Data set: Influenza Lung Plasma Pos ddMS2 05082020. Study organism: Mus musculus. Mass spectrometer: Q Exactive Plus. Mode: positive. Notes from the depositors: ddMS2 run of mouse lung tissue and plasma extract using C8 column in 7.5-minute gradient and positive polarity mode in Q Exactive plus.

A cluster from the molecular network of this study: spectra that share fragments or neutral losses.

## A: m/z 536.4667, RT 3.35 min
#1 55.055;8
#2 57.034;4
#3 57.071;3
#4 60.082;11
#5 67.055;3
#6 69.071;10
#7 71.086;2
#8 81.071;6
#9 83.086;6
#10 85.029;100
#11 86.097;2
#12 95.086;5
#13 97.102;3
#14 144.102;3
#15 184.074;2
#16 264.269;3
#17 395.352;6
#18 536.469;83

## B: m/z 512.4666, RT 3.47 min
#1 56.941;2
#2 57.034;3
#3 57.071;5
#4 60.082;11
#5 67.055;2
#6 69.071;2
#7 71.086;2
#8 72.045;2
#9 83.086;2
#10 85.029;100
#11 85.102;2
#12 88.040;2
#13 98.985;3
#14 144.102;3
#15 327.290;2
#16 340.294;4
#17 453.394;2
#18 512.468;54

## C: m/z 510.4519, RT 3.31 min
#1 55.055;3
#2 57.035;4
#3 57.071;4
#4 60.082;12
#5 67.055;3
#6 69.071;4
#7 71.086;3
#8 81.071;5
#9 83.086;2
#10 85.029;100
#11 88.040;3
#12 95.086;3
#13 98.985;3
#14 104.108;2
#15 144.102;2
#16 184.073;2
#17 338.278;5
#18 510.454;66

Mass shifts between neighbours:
C to B: +2.015, +H2
C to A: +26.015, +C2H2

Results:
B: Main product ions: 85.029 C4H5O2+, 60.082 C3H10N+, 57.071 C4H9+. acylcarnitine; CAR 24:0; C31H61NO4; [M+H]+. Branching and the place of the chain on the backbone are not determined.
C: Level 3: CAR 24:1 | C31H59NO4 | [M+H]+.
A: Ion formula C33H62NO4+; adduct and structure open.
